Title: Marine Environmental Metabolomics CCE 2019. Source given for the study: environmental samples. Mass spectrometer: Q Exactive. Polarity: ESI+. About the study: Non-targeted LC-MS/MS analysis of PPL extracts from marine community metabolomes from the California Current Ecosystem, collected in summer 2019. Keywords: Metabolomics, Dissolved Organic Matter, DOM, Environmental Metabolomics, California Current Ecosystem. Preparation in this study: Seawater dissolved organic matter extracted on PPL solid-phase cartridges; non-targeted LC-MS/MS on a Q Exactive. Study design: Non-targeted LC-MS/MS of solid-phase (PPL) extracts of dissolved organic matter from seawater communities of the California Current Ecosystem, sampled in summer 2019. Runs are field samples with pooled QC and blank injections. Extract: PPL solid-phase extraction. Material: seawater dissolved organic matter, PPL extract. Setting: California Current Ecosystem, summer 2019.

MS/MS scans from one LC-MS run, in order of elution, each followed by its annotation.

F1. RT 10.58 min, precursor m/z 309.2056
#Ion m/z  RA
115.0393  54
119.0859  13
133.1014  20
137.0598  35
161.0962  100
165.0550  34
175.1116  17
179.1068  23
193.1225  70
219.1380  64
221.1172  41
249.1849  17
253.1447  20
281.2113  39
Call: Composition C18H29O4+; not identified further. Estimated probability 0.98.
Peaks: 115.0393 C5H7O3+ | 119.0859 C9H11+ | 133.1014 C10H13+ | 137.0598 C8H9O2+ | 161.0962 C11H13O+ | 165.0550 C9H9O3+ | 175.1116 C12H15O+ | 179.1068 C11H15O2+ | 193.1225 C12H17O2+ | 219.1380 C14H19O2+ | 221.1172 C13H17O3+ | 249.1849 C16H25O2+ | 253.1447 C14H21O4+ | 281.2113 C17H29O3+

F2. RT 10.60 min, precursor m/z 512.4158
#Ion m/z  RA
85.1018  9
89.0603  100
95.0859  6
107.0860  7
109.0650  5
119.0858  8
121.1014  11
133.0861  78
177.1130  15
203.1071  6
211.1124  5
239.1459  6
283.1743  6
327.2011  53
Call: Ion C26H58NO8+, likely [M+NH4]+ of C26H54O8; structure open. Likely class: Organooxygen compounds. Estimated probability 0.90.
Possible structures for C26H54O8 [M+NH4]+ (probability): Dodecylheptaglycol, CCCCCCCCCCCCOCCOCCOCCOCCOCCOCCOCCO, p=30% | CCCCCCCCCCC(C)OCCOCCOCCOCCOCCOCCOCCO (in silico), p=5% | other, p=65%
Peaks: 85.1018 C6H13+ | 89.0603 C4H9O2+ | 95.0859 C7H11+ | 107.0860 C8H11+ | 109.0650 C7H9O+ | 119.0858 C9H11+ | 121.1014 C9H13+ | 133.0861 C6H13O3+ | 177.1130 C8H17O4+ | 203.1071 C13H15O2+

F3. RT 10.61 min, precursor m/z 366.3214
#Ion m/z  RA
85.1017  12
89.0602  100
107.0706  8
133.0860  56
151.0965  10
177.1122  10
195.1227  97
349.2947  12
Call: Ion C19H44NO5+, likely [M+NH4]+ of C19H40O5; structure open. Likely class: Organooxygen compounds. Estimated probability 0.99.
Possible structures for C19H40O5 [M+NH4]+ (probability): 2-[2-[2-(2-undecoxyethoxy)ethoxy]ethoxy]ethanol, CCCCCCCCCCCOCCOCCOCCOCCO, p=49% | other, p=51%
Peaks: 85.1017 C6H13+ | 107.0706 C4H11O3+ | 151.0965 C6H15O4+ | 195.1227 C8H19O5+

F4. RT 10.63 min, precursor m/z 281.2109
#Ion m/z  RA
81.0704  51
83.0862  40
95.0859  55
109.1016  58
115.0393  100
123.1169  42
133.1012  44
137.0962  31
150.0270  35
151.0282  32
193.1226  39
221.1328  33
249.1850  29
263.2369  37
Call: Composition C17H29O3+; not identified further. Estimated probability 0.99.
Peaks: 81.0704 C6H9+ | 83.0862 C6H11+ | 95.0859 C7H11+ | 109.1016 C8H13+ | 115.0393 C5H7O3+ | 123.1169 C9H15+ | 133.1012 C10H13+ | 137.0962 C9H13O+ | 193.1226 C12H17O2+ | 249.1850 C16H25O2+

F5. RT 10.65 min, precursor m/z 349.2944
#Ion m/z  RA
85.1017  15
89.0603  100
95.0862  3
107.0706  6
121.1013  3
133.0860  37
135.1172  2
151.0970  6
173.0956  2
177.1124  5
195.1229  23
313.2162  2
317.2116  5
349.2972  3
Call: Ion C19H41O5+, likely [M+H]+ of C19H40O5; structure open. Likely class: Organooxygen compounds. Estimated probability 0.97.
Possible structures for C19H40O5 [M+H]+ (probability): 2-[2-[2-(2-undecoxyethoxy)ethoxy]ethoxy]ethanol, CCCCCCCCCCCOCCOCCOCCOCCO, p=30% | 2-[2-[2-[2-(3-methyldecoxy)ethoxy]ethoxy]ethoxy]ethanol, CCCCCCCC(C)CCOCCOCCOCCOCCO, p=6% | 2-[2-[2-[2-(2-methyldecoxy)ethoxy]ethoxy]ethoxy]ethanol, CCCCCCCCC(C)COCCOCCOCCOCCO, p=5% | 2-[2-[2-[2-(9-methyldecoxy)ethoxy]ethoxy]ethoxy]ethanol, CC(C)CCCCCCCCOCCOCCOCCOCCO, p=4% | 2-[2-[2-[2-(4-methyldecoxy)ethoxy]ethoxy]ethoxy]ethanol, CCCCCCC(C)CCCOCCOCCOCCOCCO, p=3% | other, p=52%
Peaks: 85.1017 C6H13+ | 107.0706 C4H11O3+ | 151.0970 C6H15O4+ | 195.1229 C8H19O5+ | 349.2972 precursor
